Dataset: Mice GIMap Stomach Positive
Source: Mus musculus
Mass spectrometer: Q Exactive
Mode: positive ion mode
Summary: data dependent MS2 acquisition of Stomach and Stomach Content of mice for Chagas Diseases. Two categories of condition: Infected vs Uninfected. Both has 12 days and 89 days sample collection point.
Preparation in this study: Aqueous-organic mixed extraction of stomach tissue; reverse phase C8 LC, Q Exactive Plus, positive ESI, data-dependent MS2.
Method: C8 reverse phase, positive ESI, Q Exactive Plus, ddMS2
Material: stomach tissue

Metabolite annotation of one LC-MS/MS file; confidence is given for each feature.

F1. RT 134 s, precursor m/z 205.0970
118.0648[324] C8H8N+ (*c1c[nH]c2ccccc12), 130.0648[31] C9H8N+ indolylmethyl (quinolinium), 132.0805[93] C9H10N+ (*Cc1c[nH]c2ccccc12), 142.0648[34] C10H8N+ (loss of CH5NO2), 143.0726[44], 144.0805[186] C10H10N+ (loss of CH3NO2), 146.0597[857] C9H8NO+ (loss of C2H5NO), 159.0913[98] C10H11N2+ tryptophan immonium, 170.0596[62] C11H8NO+ (loss of H2O + NH3), 188.0702[1000] C11H10NO2+ (loss of NH3), 205.0976[32] precursor
Call: [M+H]+ of Tryptophan (C11H12N2O2); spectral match. NC(Cc1c[nH]c2ccccc12)C(=O)O. Compound class: Organoheterocyclic compounds > Indoles and derivatives.

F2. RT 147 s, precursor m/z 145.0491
53.0388[71] C4H5+ (loss of C2H4O4), 55.0180[41] C3H3O+ (loss of C3H6O3), 57.0337[53] C3H5O+ (loss of C3H4O3), 62.9291[232], 69.0334[32], 71.0491[256] C4H7O+ (loss of C2H2O3), 81.0333[106] C5H5O+ (loss of CH2O2 + H2O), 85.0282[80] C4H5O2+ (loss of C2H4O2), 87.0075[73] C3H3O3+ (loss of C3H6O), 97.0281[30], 99.0439[1000] C5H7O2+ (loss of CH2O2), 103.9554[171], 121.9659[535], 127.0387[285] C6H7O3+ (loss of H2O), 145.0493[293] precursor
Call: Ion formula C6H9O4+; adduct and structure open. Confidence 0.99.

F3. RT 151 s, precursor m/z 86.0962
53.0025[15], 56.0496[7] C3H6N+ (loss of C2H6), 57.0575[18], 58.0653[32] C3H8N+ (loss of C2H4), 68.0495[11], 69.0335[56], 69.0699[104] C5H9+ (loss of NH3), 86.0962[1000] precursor
Call: Ion formula C5H12N+; adduct and structure open. May be an in-source fragment. Confidence 1.00.

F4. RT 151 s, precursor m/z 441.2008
89.0383[55], 117.0332[204] C8H5O+, 145.0280[558] C9H5O2+, 149.0593[68] C9H9O2+, 177.0541[1000] C10H9O3+, 265.1540[323] C14H21N2O3+, 291.1332[32] C15H19N2O4+, 441.2007[47] precursor
Call: Level 3: C24H28N2O6 | [M+H]+ | Diferuloyl putrescine or isomer | COc1cc(C=CC(=O)NCCCCNC(=O)C=Cc2ccc(O)c(OC)c2)ccc1O. (Benzenoids > Phenols)

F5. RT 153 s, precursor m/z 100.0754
55.0544[1000] C4H7+ (loss of CH3NO), 57.0701[676] C4H9+ (loss of HNCO), 72.0807[55] C4H10N+ (loss of CO), 83.0489[662] C5H7O+ (loss of NH3), 100.0755[915] precursor
Call: Ion formula C5H10NO+; adduct and structure open. Confidence 1.00.

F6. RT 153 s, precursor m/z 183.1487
55.0544[83] C4H7+, 57.0700[407] C4H9+, 72.0806[1000] C4H10N+, 83.0489[116] C5H7O+, 84.0806[33], 100.0754[889] C5H10NO+ (loss of C5H9N), 156.1379[56] C9H18NO+ (loss of HCN)
Call: Ion formula C10H19N2O+; adduct and structure open. Confidence 1.00.

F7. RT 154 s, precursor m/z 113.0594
53.0025[39] C3HO+ (loss of C3H8O), 67.0543[33] C5H7+ (loss of CH2O2), 68.0495[40], 69.0335[762] C4H5O+ (loss of C2H4O), 70.0287[446], 70.0651[41], 95.0238[43], 96.0078[273], 96.0442[48], 113.0595[1000] precursor
Call: Ion formula C6H9O2+; adduct and structure open. Likely class: Carboxylic acids and derivatives. Confidence 0.99.
Structure candidates for C6H10O3 [M+H-H2O]+, most likely first: (Hydroxyethyl)methacrylate, C=C(C)C(=O)OCCO 31%; other 69%

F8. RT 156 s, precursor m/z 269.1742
55.0545[226] C4H7+, 57.0337[285] C3H5O+, 67.0543[810] C5H7+, 69.0699[272] C5H9+, 79.0541[432] C6H7+, 81.0698[1000] C6H9+, 83.0854[180] C6H11+, 91.0541[292] C7H7+, 93.0697[774] C7H9+, 95.0854[313] C7H11+, 107.0853[350] C8H11+, 121.1009[199] C9H13+, 131.0853[171] C10H11+, 149.1323[483] C11H17+, 159.1166[327] C12H15+, 177.1271[208] C12H17O+ (loss of C3H8O3), 195.1377[199], 269.1742[988] precursor
Call: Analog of MG 18:3; mass difference -84.0939, -C6H12. So [M+H]+ of C15H24O4. Reads as C6H12 fewer (shorter chain). The formula is firmer than the structure.

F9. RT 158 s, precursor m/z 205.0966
117.0695[35] C9H9+ (loss of C2H4N2O2), 118.0648[327] C8H8N+ (*c1c[nH]c2ccccc12), 132.0804[92] C9H10N+ (*Cc1c[nH]c2ccccc12), 142.0648[36] C10H8N+ (loss of CH5NO2), 143.0727[45], 144.0805[182] C10H10N+ (loss of CH3NO2), 146.0596[846] C9H8NO+ (loss of C2H5NO), 159.0912[97] C10H11N2+ tryptophan immonium, 170.0595[65] C11H8NO+ (loss of H2O + NH3), 188.0701[1000] C11H10NO2+ (loss of NH3), 205.1003[33]
Call: Putatively Tryptophan (C11H12N2O2, [M+H]+): NC(Cc1c[nH]c2ccccc12)C(=O)O. Class: Organoheterocyclic compounds / Indoles and derivatives.

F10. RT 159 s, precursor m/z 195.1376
55.0544[169] C4H7+, 67.0542[683] C5H7+, 69.0698[211] C5H9+, 79.0541[467] C6H7+, 81.0697[1000] C6H9+, 91.0540[376] C7H7+, 93.0697[649] C7H9+, 95.0853[320] C7H11+, 107.0853[305] C8H11+ (loss of C4H8O2), 131.0853[146] C10H11+ (loss of C2H8O2), 133.1009[261] C10H13+ (loss of C2H6O2), 135.1165[389] C10H15+ (loss of C2H4O2), 145.0281[226], 149.1322[254] C11H17+ (loss of CH2O2), 159.1165[184] C12H15+ (loss of 2 H2O), 177.0542[379], 177.1269[157] C12H17O+ (loss of H2O), 195.1376[253] precursor
Call: Ion formula C12H19O2+; adduct and structure open. Confidence 1.00.

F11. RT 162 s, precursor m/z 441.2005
89.0383[54], 117.0332[178] C8H5O+, 145.0281[525] C9H5O2+, 149.0594[68] C9H9O2+, 177.0542[1000] C10H9O3+, 186.0546[30], 248.1275[30] C14H18NO3+, 265.1541[336] C14H21N2O3+, 291.1331[33] C15H19N2O4+, 441.1998[48] precursor
Call: [M+H]+ of C24H28N2O6. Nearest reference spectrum Diferuloyl putrescine, COc1cc(C=CC(=O)NCCCCNC(=O)C=Cc2ccc(O)c(OC)c2)ccc1O; the fit is partial, so an isomer is as likely. Belongs to Phenols.

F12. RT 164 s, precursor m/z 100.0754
55.0180[24] C3H3O+ (loss of C2H7N), 55.0544[571] C4H7+ (loss of CH3NO), 56.0497[28] C3H6N+ (loss of C2H4O), 57.0701[374] C4H9+ (loss of HNCO), 72.0443[31] C3H6NO+ (loss of C2H4), 72.0806[52] C4H10N+ (loss of CO), 82.0650[40] C5H8N+ (loss of H2O), 83.0125[41], 83.0489[382] C5H7O+ (loss of NH3), 100.0755[1000] precursor
Call: Ion formula C5H10NO+; adduct and structure open. Confidence 1.00.

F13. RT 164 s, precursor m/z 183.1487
55.0544[95] C4H7+, 57.0701[398] C4H9+, 72.0807[1000] C4H10N+, 81.0697[31], 83.0489[119] C5H7O+, 84.0806[35], 95.0853[36], 100.0754[808] C5H10NO+ (loss of C5H9N), 113.9635[33], 156.1380[56] C9H18NO+ (loss of HCN)
Call: Ion formula C10H19N2O+; adduct and structure open. Confidence 1.00.

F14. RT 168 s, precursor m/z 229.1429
55.0544[87] C4H7+, 57.0337[189] C3H5O+, 59.0493[51] C3H7O+, 67.0542[1000] C5H7+, 71.0490[38], 81.0697[150] C6H9+, 83.0853[72] C6H11+, 85.0647[30], 91.0540[62] C7H7+, 93.0697[47] C7H9+, 95.0853[69] C7H11+, 109.1009[916] C8H13+, 111.0801[39], 119.0853[80] C9H11+, 137.0958[43] C9H13O+ (loss of C3H8O3), 155.1062[217] C9H15O2+ (loss of C3H6O2), 173.1169[188] C9H17O3+ (loss of C3H4O), 229.1427[544] precursor
Call: Ion C12H21O4+, likely [M+H]+ of C12H20O4; structure open. Confidence 0.95.

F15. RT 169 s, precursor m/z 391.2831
57.0701[105] C4H9+, 71.0854[116] C5H11+, 81.0697[160] C6H9+, 93.0697[133] C7H9+, 95.0853[160] C7H11+, 105.0697[214] C8H9+, 107.0852[143] C8H11+, 119.0853[151] C9H11+, 131.0853[102] C10H11+, 133.1009[166] C10H13+, 145.1008[181] C11H13+, 147.1164[120] C11H15+, 149.0230[1000] C8H5O3+, 159.1165[218] C12H15+, 213.1633[110] C16H21+, 337.2516[132] C24H33O+ (loss of 3 H2O), 355.2622[899] C24H35O2+ (loss of 2 H2O), 373.2730[379] C24H37O3+ (loss of H2O)
Call: Ion formula C24H39O4+; adduct and structure open. Likely class: Steroids and steroid derivatives. Confidence 1.00.

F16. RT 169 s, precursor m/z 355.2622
67.0542[67] C5H7+, 81.0697[131] C6H9+, 91.0540[65] C7H7+, 93.0697[101] C7H9+, 95.0853[137] C7H11+, 105.0697[162] C8H9+, 107.0853[133] C8H11+, 119.0853[129] C9H11+, 131.0853[84] C10H11+, 133.1009[109] C10H13+, 145.1009[152] C11H13+, 147.1165[95] C11H15+, 157.1008[67] C12H13+, 159.1165[126] C12H15+, 185.1323[67] C14H17+, 199.1478[86] C15H19+, 213.1634[101] C16H21+, 355.2623[1000] precursor
Call: Ion formula C24H35O2+; adduct and structure open. Likely class: Steroids and steroid derivatives. Confidence 1.00.

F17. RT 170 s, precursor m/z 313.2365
55.0545[286] C4H7+, 67.0543[548] C5H7+, 69.0699[268] C5H9+, 71.0855[375] C5H11+, 79.0541[284] C6H7+, 81.0698[529] C6H9+, 83.0853[203] C6H11+, 93.0697[406] C7H9+, 95.0854[487] C7H11+, 97.1010[192] C7H13+, 99.0803[196] C6H11O+, 107.0853[290] C8H11+, 109.1010[244] C8H13+, 121.1010[227] C9H13+, 133.1011[196] C10H13+, 141.1271[393], 277.2156[795] C18H29O2+ (loss of 2 H2O), 295.2262[1000] C18H31O3+ (loss of H2O)
Call: Level 3: related to FA 18:2;O, with +O (+15.9949 Da). Likely C18H32O4, observed as [M+H]+. Likely change: an extra oxygen (hydroxylated or oxidized form). The link is tentative.

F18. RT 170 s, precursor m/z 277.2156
55.0545[124] C4H7+, 67.0542[315] C5H7+, 69.0698[100] C5H9+, 71.0855[111] C5H11+, 79.0541[311] C6H7+, 81.0697[305] C6H9+, 91.0540[177] C7H7+, 93.0697[479] C7H9+, 95.0853[209] C7H11+, 105.0697[135] C8H9+, 107.0853[256] C8H11+, 119.0854[99] C9H11+, 121.1009[172] C9H13+, 133.1010[104] C10H13+, 135.1166[183] C10H15+, 149.1322[121] C11H17+, 259.2052[103] C18H27O+ (loss of H2O), 277.2156[1000] precursor
Call: Ion formula C18H29O2+; adduct and structure open. Confidence 1.00.

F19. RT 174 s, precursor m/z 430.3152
67.0543[779] C5H7+, 69.0697[327] C5H9+, 79.0542[440] C6H7+, 81.0698[1000] C6H9+, 85.0283[731] C4H5O2+, 86.0962[363] C5H12N+, 91.0540[805] C7H7+, 93.0697[667] C7H9+, 95.0855[711] C7H11+, 105.0698[358] C8H9+, 107.0849[331] C8H11+, 124.1118[470] C8H14N+, 158.0961[470] C11H12N+, 261.2212[397], 271.1801[779], 295.2082[351], 367.2467[367] C21H35O5+ (loss of C2H9NO), 430.3122[815] precursor
Call: [M+H]+ of CAR 16:1;O2, C23H43NO6 (rule-based lipid annotation).

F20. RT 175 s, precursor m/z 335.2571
55.0545[118] C4H7+, 57.0337[152] C3H5O+, 67.0542[569] C5H7+, 69.0698[99] C5H9+, 79.0541[283] C6H7+, 81.0697[545] C6H9+, 91.0541[146] C7H7+, 93.0697[370] C7H9+, 95.0853[395] C7H11+, 105.0697[115] C8H9+, 107.0853[190] C8H11+, 109.1010[146] C8H13+, 119.0853[78] C9H11+, 121.1009[144] C9H13+, 131.0853[94] C10H11+, 135.1165[95] C10H15+, 243.2104[108] C18H27+ (loss of C3H8O3), 335.2572[1000] precursor
Call: Ion formula C21H35O3+; adduct and structure open. Confidence 1.00.
